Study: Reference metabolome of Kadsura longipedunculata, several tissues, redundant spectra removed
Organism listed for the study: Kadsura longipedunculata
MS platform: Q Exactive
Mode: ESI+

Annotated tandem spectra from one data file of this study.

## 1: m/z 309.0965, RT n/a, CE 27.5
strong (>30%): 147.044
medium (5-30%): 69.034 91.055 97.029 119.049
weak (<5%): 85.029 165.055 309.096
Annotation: Composition C15H17O7+; not identified further. Class: Cinnamic acids and derivatives. Confidence 1.00.
Peak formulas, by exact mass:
- 309.096 C15H17O7+ (precursor)
- 165.055 C9H9O3+
- 147.044 C9H7O2+
- 119.049 C8H7O+
- 97.029 C5H5O2+
- 91.055 C7H7+
- 69.034 C4H5O+

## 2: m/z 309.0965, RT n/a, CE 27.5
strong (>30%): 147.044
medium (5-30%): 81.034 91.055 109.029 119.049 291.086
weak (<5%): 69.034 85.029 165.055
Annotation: Composition C15H17O7+; not identified further. Class: Cinnamic acids and derivatives. Confidence 1.00.
Peak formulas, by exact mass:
- 291.086 C15H15O6+ loss of H2O
- 147.044 C9H7O2+
- 119.049 C8H7O+
- 109.029 C6H5O2+
- 91.055 C7H7+
- 85.029 C4H5O2+
- 81.034 C5H5O+
- 69.034 C4H5O+

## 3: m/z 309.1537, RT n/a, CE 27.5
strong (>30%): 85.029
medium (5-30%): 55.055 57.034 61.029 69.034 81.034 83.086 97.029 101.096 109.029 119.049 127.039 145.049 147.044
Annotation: Ion C13H25O8+, likely [M+H]+ of C13H24O8; structure open. Class: Fatty Acyls. Confidence 0.97.
Peak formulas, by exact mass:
- 147.044 C9H7O2+
- 145.049 C6H9O4+
- 127.039 C6H7O3+
- 119.049 C8H7O+
- 109.029 C6H5O2+
- 101.096 C6H13O+
- 97.029 C5H5O2+
- 85.029 C4H5O2+
- 83.086 C6H11+
- 81.034 C5H5O+
- 69.034 C4H5O+
- 61.029 C2H5O2+
- 57.034 C3H5O+
- 55.055 C4H7+

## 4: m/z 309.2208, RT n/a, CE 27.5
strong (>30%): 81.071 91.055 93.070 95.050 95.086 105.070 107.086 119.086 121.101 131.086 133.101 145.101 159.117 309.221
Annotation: Composition C22H29O+; not identified further. Confidence 0.97.
Peak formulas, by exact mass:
- 309.221 C22H29O+ (precursor)
- 159.117 C12H15+
- 145.101 C11H13+
- 133.101 C10H13+
- 131.086 C10H11+
- 121.101 C9H13+
- 119.086 C9H11+
- 107.086 C8H11+
- 105.070 C8H9+
- 95.086 C7H11+
- 95.050 C6H7O+
- 93.070 C7H9+
- 91.055 C7H7+
- 81.071 C6H9+

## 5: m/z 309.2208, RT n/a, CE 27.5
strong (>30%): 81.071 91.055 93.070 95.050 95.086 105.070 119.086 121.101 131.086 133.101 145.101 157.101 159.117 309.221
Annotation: Composition C22H29O+; not identified further. Confidence 0.97.
Peak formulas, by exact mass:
- 309.221 C22H29O+ (precursor)
- 159.117 C12H15+
- 157.101 C12H13+
- 145.101 C11H13+
- 133.101 C10H13+
- 131.086 C10H11+
- 121.101 C9H13+
- 119.086 C9H11+
- 105.070 C8H9+
- 95.086 C7H11+
- 95.050 C6H7O+
- 93.070 C7H9+
- 91.055 C7H7+
- 81.071 C6H9+

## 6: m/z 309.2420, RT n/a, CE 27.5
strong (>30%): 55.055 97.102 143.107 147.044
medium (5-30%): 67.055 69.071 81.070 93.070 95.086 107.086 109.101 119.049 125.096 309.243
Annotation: Composition C19H33O3+; not identified further. Confidence 0.99.
Peak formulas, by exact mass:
- 309.243 C19H33O3+ (precursor)
- 143.107 C8H15O2+
- 125.096 C8H13O+
- 119.049 C8H7O+
- 109.101 C8H13+
- 107.086 C8H11+
- 97.102 C7H13+
- 95.086 C7H11+
- 93.070 C7H9+
- 81.070 C6H9+
- 69.071 C5H9+
- 67.055 C5H7+
- 55.055 C4H7+

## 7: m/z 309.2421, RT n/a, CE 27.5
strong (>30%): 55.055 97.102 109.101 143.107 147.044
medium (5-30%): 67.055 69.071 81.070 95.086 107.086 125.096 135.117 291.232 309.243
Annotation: Composition C19H33O3+; not identified further. Confidence 0.99.
Peak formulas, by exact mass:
- 309.243 C19H33O3+ (precursor)
- 291.232 C19H31O2+ loss of H2O
- 143.107 C8H15O2+
- 135.117 C10H15+
- 125.096 C8H13O+
- 109.101 C8H13+
- 107.086 C8H11+
- 97.102 C7H13+
- 95.086 C7H11+
- 81.070 C6H9+
- 69.071 C5H9+
- 67.055 C5H7+
- 55.055 C4H7+

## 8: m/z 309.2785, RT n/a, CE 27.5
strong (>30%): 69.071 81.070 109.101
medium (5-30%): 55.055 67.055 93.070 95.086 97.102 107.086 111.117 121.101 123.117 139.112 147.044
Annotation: Composition C20H37O2+; not identified further. Class: Fatty Acyls. Confidence 1.00.
Peak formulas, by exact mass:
- 139.112 C9H15O+
- 123.117 C9H15+
- 121.101 C9H13+
- 111.117 C8H15+
- 109.101 C8H13+
- 107.086 C8H11+
- 97.102 C7H13+
- 95.086 C7H11+
- 93.070 C7H9+
- 81.070 C6H9+
- 69.071 C5H9+
- 67.055 C5H7+
- 55.055 C4H7+

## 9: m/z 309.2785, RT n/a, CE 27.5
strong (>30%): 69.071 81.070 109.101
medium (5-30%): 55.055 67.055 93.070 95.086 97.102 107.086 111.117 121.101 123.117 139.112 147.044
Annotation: Composition C20H37O2+; not identified further. Class: Fatty Acyls. Confidence 1.00.
Peak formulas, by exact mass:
- 139.112 C9H15O+
- 123.117 C9H15+
- 121.101 C9H13+
- 111.117 C8H15+
- 109.101 C8H13+
- 107.086 C8H11+
- 97.102 C7H13+
- 95.086 C7H11+
- 93.070 C7H9+
- 81.070 C6H9+
- 69.071 C5H9+
- 67.055 C5H7+
- 55.055 C4H7+

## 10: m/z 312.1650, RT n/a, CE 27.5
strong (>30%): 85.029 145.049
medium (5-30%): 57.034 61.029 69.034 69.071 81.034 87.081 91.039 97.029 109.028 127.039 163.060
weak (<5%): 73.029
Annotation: Ion C12H26NO8+, likely [M+NH4]+ of C12H22O8; structure open. Confidence 0.97.
Peak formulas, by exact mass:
- 163.060 C6H11O5+
- 145.049 C6H9O4+
- 127.039 C6H7O3+
- 109.028 C6H5O2+
- 97.029 C5H5O2+
- 91.039 C3H7O3+
- 87.081 C5H11O+
- 85.029 C4H5O2+
- 81.034 C5H5O+
- 73.029 C3H5O2+
- 69.071 C5H9+
- 69.034 C4H5O+
- 61.029 C2H5O2+
- 57.034 C3H5O+

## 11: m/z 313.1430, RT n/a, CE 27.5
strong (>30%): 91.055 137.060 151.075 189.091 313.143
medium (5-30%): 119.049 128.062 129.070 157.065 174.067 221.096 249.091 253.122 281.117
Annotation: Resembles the [M+H-H2O]+ spectrum of 1-(4-hydroxy-3-methoxyphenyl)-6-methoxy-2,3-dimethyl-3,4-dihydro-1H-naphthalene-2,7-diol (COc1cc(C2c3cc(O)c(OC)cc3CC(C)C2(C)O)ccc1O, m/z 327.1591); the precursor differs by -CH2. Ion formula C19H21O4+. The formula is firmer than the structure.
Peak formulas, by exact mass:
- 313.143 C19H21O4+ (precursor)
- 189.091 C12H13O2+
- 174.067 C11H10O2+•
- 157.065 C11H9O+
- 151.075 C9H11O2+
- 137.060 C8H9O2+
- 129.070 C10H9+
- 119.049 C8H7O+
- 91.055 C7H7+

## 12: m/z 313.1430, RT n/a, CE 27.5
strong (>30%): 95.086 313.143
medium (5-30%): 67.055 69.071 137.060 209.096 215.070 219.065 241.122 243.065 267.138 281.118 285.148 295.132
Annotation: Composition C19H21O4+; not identified further. Confidence 1.00.
Peak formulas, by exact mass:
- 313.143 C19H21O4+ (precursor)
- 285.148 C18H21O3+ loss of CO
- 281.118 C18H17O3+ loss of CH4O
- 267.138 C18H19O2+ loss of CH2O2
- 243.065 C14H11O4+ loss of C5H10
- 241.122 C16H17O2+ loss of C3H4O2
- 219.065 C12H11O4+ loss of C7H10
- 215.070 C13H11O3+ loss of C6H10O
- 209.096 C15H13O+
- 137.060 C8H9O2+
- 95.086 C7H11+
- 69.071 C5H9+
- 67.055 C5H7+

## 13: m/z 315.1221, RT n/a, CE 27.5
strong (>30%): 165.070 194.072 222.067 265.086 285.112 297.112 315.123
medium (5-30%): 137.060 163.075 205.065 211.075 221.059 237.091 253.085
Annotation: Composition C18H19O5+; not identified further. Confidence 1.00.
Peak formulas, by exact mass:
- 315.123 C18H19O5+ (precursor)
- 297.112 C18H17O4+ loss of H2O
- 285.112 C17H17O4+ loss of CH2O
- 265.086 C17H13O3+ loss of CH6O2
- 253.085 C16H13O3+ loss of C2H6O2
- 237.091 C16H13O2+ loss of C2H6O3
- 222.067 C15H10O2+•
- 221.059 C15H9O2+ loss of C3H10O3
- 211.075 C14H11O2+
- 205.065 C15H9O+
- 194.072 C14H10O+•
- 165.070 C13H9+
- 163.075 C10H11O2+
- 137.060 C8H9O2+

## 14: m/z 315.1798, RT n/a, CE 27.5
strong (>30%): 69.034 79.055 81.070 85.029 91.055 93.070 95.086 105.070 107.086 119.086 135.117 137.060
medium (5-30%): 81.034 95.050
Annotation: Composition C16H27O6+; not identified further. Confidence 0.99.
Peak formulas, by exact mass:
- 137.060 C8H9O2+
- 135.117 C10H15+
- 119.086 C9H11+
- 107.086 C8H11+
- 105.070 C8H9+
- 95.086 C7H11+
- 95.050 C6H7O+
- 93.070 C7H9+
- 91.055 C7H7+
- 85.029 C4H5O2+
- 81.070 C6H9+
- 81.034 C5H5O+
- 79.055 C6H7+
- 69.034 C4H5O+

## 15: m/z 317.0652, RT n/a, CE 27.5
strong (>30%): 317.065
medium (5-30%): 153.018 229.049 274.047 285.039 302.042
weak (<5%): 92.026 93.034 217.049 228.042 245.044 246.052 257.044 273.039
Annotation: Composition C16H13O7+; not identified further. Class: Flavonoids. Confidence 1.00.
Peak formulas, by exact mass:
- 317.065 C16H13O7+ (precursor)
- 302.042 C15H10O7+•
- 285.039 C15H9O6+ loss of CH4O
- 274.047 C14H10O6+•
- 273.039 C14H9O6+ loss of C2H4O
- 257.044 C14H9O5+ loss of C2H4O2
- 246.052 C13H10O5+•
- 245.044 C13H9O5+ loss of C3H4O2
- 229.049 C13H9O4+ loss of C3H4O3
- 228.042 C13H8O4+•
- 217.049 C12H9O4+
- 153.018 C7H5O4+
- 93.034 C6H5O+
- 92.026 C6H4O+•

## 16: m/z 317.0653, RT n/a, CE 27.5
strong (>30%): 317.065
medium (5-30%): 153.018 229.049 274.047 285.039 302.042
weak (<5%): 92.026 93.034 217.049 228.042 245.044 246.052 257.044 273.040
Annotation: Composition C16H13O7+; not identified further. Confidence 1.00.
Peak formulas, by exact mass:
- 317.065 C16H13O7+ (precursor)
- 302.042 C15H10O7+•
- 285.039 C15H9O6+ loss of CH4O
- 274.047 C14H10O6+•
- 273.040 C14H9O6+ loss of C2H4O
- 257.044 C14H9O5+ loss of C2H4O2
- 246.052 C13H10O5+•
- 245.044 C13H9O5+ loss of C3H4O2
- 229.049 C13H9O4+ loss of C3H4O3
- 228.042 C13H8O4+•
- 217.049 C12H9O4+
- 153.018 C7H5O4+
- 93.034 C6H5O+
- 92.026 C6H4O+•

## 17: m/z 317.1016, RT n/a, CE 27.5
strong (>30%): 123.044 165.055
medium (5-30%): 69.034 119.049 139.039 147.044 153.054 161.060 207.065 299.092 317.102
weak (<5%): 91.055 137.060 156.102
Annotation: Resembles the [M+H]+ spectrum of 3`,4,4`,5,7-Pentahydroxyflavan (Oc1cc(O)c2c(c1)OC(c1ccc(O)c(O)c1)CC2O, m/z 291.0863); the precursor differs by +C2H2. So [M+H]+ of C17H16O6. Most simply C2H2 more (two carbons and a double bond), position undetermined. The scaffold is a hypothesis.
Peak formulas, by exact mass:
- 317.102 C17H17O6+ (precursor)
- 207.065 C11H11O4+
- 165.055 C9H9O3+
- 161.060 C10H9O2+
- 153.054 C8H9O3+
- 147.044 C9H7O2+
- 139.039 C7H7O3+
- 137.060 C8H9O2+
- 123.044 C7H7O2+
- 119.049 C8H7O+
- 91.055 C7H7+

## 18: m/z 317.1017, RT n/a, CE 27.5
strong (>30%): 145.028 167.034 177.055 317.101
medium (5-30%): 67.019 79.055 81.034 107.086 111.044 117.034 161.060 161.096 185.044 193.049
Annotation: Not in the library, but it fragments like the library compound (COc1cc(C=CC(=O)c2cc(C)ccc2O)ccc1O) offset by +31.9898 = +O2. Ion C17H17O6+, neutral C17H16O6. The scaffold is a hypothesis.
Peak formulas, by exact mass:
- 317.101 C17H17O6+ (precursor)
- 193.049 C10H9O4+
- 185.044 C8H9O5+
- 177.055 C10H9O3+
- 167.034 C8H7O4+
- 161.060 C10H9O2+
- 145.028 C9H5O2+
- 117.034 C8H5O+
- 111.044 C6H7O2+
- 79.055 C6H7+

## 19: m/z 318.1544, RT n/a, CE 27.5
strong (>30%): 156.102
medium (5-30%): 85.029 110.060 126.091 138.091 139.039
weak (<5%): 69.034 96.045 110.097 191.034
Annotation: Ion C14H24NO7+, likely [M+H]+ of C14H23NO7; structure open. Confidence 0.97.
Peak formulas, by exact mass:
- 156.102 C8H14NO2+
- 139.039 C7H7O3+
- 138.091 C8H12NO+
- 126.091 C7H12NO+
- 110.060 C6H8NO+
- 85.029 C4H5O2+

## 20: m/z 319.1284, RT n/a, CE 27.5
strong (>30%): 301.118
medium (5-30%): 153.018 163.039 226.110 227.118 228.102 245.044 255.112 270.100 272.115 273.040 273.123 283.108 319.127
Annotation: Ion C16H19N2O5+, likely [M+H]+ of C16H18N2O5; structure open. Confidence 0.79.
Peak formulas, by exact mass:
- 319.127 C16H19N2O5+ (precursor)
- 301.118 C16H17N2O4+ loss of H2O
- 283.108 C16H15N2O3+ loss of 2 H2O
- 273.123 C15H17N2O3+ loss of CH2O2
- 272.115 C15H16N2O3+•
- 270.100 C15H14N2O3+•
- 255.112 C15H15N2O2+ loss of CH2O2 + H2O
- 245.044 C13H9O5+ loss of C3H10N2
- 228.102 C14H14NO2+ loss of C2H5NO3
- 227.118 C14H15N2O+ loss of C2H4O4
- 226.110 C14H14N2O+•
- 163.039 C9H7O3+
- 153.018 C7H5O4+

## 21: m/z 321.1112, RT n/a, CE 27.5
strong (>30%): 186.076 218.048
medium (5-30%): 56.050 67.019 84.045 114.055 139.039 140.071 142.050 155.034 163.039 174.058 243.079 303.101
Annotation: Ion C12H21N2O6S+, likely [M+H]+ of C12H20N2O6S; structure open. Confidence 0.92.
Peak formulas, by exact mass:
- 303.101 C12H19N2O5S+ loss of H2O
- 243.079 C10H15N2O3S+ loss of C2H6O3
- 218.048 C8H12NO4S+
- 186.076 C8H12NO4+
- 174.058 C7H12NO2S+
- 163.039 C9H7O3+
- 155.034 C7H7O4+
- 142.050 C6H8NO3+
- 140.071 C7H10NO2+
- 139.039 C7H7O3+
- 114.055 C5H8NO2+
- 84.045 C4H6NO+
- 67.019 C4H3O+
- 56.050 C3H6N+

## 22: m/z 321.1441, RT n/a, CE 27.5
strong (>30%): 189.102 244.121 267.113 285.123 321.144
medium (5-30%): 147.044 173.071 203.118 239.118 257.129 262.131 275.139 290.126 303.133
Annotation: Ion C16H21N2O5+, likely [M+H]+ of C16H20N2O5; structure open. Confidence 0.82.
Peak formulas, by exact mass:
- 321.144 C16H21N2O5+ (precursor)
- 303.133 C16H19N2O4+ loss of H2O
- 290.126 C15H18N2O4+•
- 285.123 C16H17N2O3+ loss of 2 H2O
- 275.139 C15H19N2O3+ loss of CH2O2
- 267.113 C16H15N2O2+ loss of 3 H2O
- 262.131 C14H18N2O3+•
- 257.129 C15H17N2O2+ loss of CH2O2 + H2O
- 244.121 C14H16N2O2+•
- 239.118 C15H15N2O+ loss of CH6O4
- 203.118 C12H15N2O+
- 189.102 C11H13N2O+
- 173.071 C10H9N2O+
- 147.044 C9H7O2+

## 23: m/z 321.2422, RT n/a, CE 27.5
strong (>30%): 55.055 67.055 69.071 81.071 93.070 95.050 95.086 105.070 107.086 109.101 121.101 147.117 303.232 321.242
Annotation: Composition C20H33O3+; not identified further. Confidence 1.00.
Peak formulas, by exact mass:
- 321.242 C20H33O3+ (precursor)
- 303.232 C20H31O2+ loss of H2O
- 147.117 C11H15+
- 121.101 C9H13+
- 109.101 C8H13+
- 107.086 C8H11+
- 105.070 C8H9+
- 95.086 C7H11+
- 95.050 C6H7O+
- 93.070 C7H9+
- 81.071 C6H9+
- 69.071 C5H9+
- 67.055 C5H7+
- 55.055 C4H7+

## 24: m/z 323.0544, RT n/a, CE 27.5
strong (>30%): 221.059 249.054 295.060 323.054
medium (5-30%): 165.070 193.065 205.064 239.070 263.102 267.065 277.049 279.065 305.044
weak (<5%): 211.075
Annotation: Ion C18H11O6+, likely [M+H]+ of C18H10O6; structure open. Confidence 0.91.
Peak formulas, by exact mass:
- 323.054 C18H11O6+ (precursor)
- 295.060 C17H11O5+ loss of CO
- 279.065 C17H11O4+ loss of CO2
- 277.049 C17H9O4+ loss of CH2O2
- 267.065 C16H11O4+ loss of C2O2
- 249.054 C16H9O3+ loss of C2H2O3
- 239.070 C15H11O3+ loss of C3O3
- 221.059 C15H9O2+
- 205.064 C15H9O+
- 193.065 C14H9O+

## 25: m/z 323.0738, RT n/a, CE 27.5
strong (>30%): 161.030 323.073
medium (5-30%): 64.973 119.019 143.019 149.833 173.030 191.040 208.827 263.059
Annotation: Unknown.

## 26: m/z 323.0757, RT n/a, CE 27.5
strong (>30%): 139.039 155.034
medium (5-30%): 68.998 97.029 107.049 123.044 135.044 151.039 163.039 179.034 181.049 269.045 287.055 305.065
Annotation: Ion C15H15O8+, likely [M+H]+ of C15H14O8; structure open. Confidence 0.98.
Chance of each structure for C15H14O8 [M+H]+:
- 6% O=C1C=C(C2Oc3cc(O)cc(O)c3CC2O)CC(C(=O)O)O1
- 4% 2-(3,4-dihydroxyphenyl)-4H-chromene-2,3,3,5,7-pentol, Oc1cc(O)c2c(c1)OC(O)(c1ccc(O)c(O)c1)C(O)(O)C2
- 3% Leucodelphinidin, Oc1cc(O)c2c(c1)OC(c1cc(O)c(O)c(O)c1)C(O)C2O
- 87% not listed
Peak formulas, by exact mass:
- 305.065 C15H13O7+ loss of H2O
- 287.055 C15H11O6+ loss of 2 H2O
- 269.045 C15H9O5+ loss of 3 H2O
- 181.049 C9H9O4+
- 179.034 C9H7O4+
- 163.039 C9H7O3+
- 155.034 C7H7O4+
- 151.039 C8H7O3+
- 139.039 C7H7O3+
- 135.044 C8H7O2+
- 123.044 C7H7O2+
- 107.049 C7H7O+
- 97.029 C5H5O2+
- 68.998 C3HO2+

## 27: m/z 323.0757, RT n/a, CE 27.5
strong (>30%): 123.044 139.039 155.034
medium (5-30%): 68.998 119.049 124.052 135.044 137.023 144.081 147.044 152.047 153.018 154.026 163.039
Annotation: Ion C15H15O8+, likely [M+H]+ of C15H14O8; structure open. Class: Flavonoids. Confidence 0.99.
Peak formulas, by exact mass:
- 163.039 C9H7O3+
- 155.034 C7H7O4+
- 153.018 C7H5O4+
- 152.047 C8H8O3+•
- 147.044 C9H7O2+
- 139.039 C7H7O3+
- 137.023 C7H5O3+
- 135.044 C8H7O2+
- 124.052 C7H8O2+•
- 123.044 C7H7O2+
- 119.049 C8H7O+
- 68.998 C3HO2+

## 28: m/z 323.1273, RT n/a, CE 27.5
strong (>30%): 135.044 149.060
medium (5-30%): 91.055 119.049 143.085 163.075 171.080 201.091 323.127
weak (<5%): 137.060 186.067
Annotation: Composition C20H19O4+; not identified further. Confidence 1.00.
Chance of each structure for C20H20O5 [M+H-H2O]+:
- 17% Zuonin A, CC1C(c2ccc3c(c2)OCO3)OC(c2ccc3c(c2)OCO3)C1C
- 6% CC1C(O)c2ccc3c(c2C(c2ccc4c(c2)OCO4)C1C)OCO3
- 77% not listed
Peak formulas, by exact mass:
- 323.127 C20H19O4+ (precursor)
- 201.091 C13H13O2+
- 171.080 C12H11O+
- 163.075 C10H11O2+
- 149.060 C9H9O2+
- 143.085 C11H11+
- 137.060 C8H9O2+
- 135.044 C8H7O2+
- 119.049 C8H7O+
- 91.055 C7H7+

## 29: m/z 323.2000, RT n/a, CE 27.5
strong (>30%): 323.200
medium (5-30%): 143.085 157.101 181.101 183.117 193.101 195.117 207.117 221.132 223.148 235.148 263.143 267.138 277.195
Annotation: Composition C22H27O2+; not identified further. Confidence 0.99.
Peak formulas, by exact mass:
- 323.200 C22H27O2+ (precursor)
- 277.195 C21H25+ loss of CH2O2
- 267.138 C18H19O2+ loss of C4H8
- 263.143 C19H19O+ loss of C3H8O
- 235.148 C18H19+ loss of C4H8O2
- 223.148 C17H19+
- 221.132 C17H17+
- 207.117 C16H15+
- 195.117 C15H15+
- 193.101 C15H13+
- 183.117 C14H15+
- 181.101 C14H13+
- 157.101 C12H13+
- 143.085 C11H11+

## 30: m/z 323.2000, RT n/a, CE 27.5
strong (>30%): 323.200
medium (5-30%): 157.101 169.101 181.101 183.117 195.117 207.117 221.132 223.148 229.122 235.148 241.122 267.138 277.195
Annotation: Composition C22H27O2+; not identified further. Confidence 0.99.
Peak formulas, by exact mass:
- 323.200 C22H27O2+ (precursor)
- 277.195 C21H25+ loss of CH2O2
- 267.138 C18H19O2+ loss of C4H8
- 241.122 C16H17O2+ loss of C6H10
- 235.148 C18H19+ loss of C4H8O2
- 229.122 C15H17O2+ loss of C7H10
- 223.148 C17H19+
- 221.132 C17H17+
- 207.117 C16H15+
- 195.117 C15H15+
- 183.117 C14H15+
- 181.101 C14H13+
- 169.101 C13H13+
- 157.101 C12H13+

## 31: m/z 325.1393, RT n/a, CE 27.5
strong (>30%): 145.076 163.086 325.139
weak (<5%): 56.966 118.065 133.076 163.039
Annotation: Ion C15H21N2O6+, likely [M+H]+ of C15H20N2O6; structure open. Class: Organooxygen compounds. Confidence 0.99.
Chance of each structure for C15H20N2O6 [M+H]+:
- 14% Cc1ccc2nc(COC3OC(CO)C(O)C(O)C3O)[nH]c2c1 (in silico)
- 86% not listed
Peak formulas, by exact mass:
- 325.139 C15H21N2O6+ (precursor)
- 163.086 C9H11N2O+
- 163.039 C9H7O3+
- 145.076 C9H9N2+
- 133.076 C8H9N2+
- 118.065 C8H8N+

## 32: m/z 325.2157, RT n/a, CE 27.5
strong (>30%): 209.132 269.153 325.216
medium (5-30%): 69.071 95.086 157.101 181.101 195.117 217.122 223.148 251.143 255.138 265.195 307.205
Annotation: Composition C22H29O2+; not identified further. Confidence 0.99.
Peak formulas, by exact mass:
- 325.216 C22H29O2+ (precursor)
- 307.205 C22H27O+ loss of H2O
- 269.153 C18H21O2+ loss of C4H8
- 265.195 C20H25+ loss of C2H4O2
- 255.138 C17H19O2+ loss of C5H10
- 251.143 C18H19O+ loss of C4H10O
- 223.148 C17H19+
- 217.122 C14H17O2+
- 209.132 C16H17+
- 195.117 C15H15+
- 181.101 C14H13+
- 157.101 C12H13+
- 95.086 C7H11+
- 69.071 C5H9+

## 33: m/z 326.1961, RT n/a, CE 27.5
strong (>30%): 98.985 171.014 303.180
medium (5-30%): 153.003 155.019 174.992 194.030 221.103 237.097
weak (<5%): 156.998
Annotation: Unassigned.
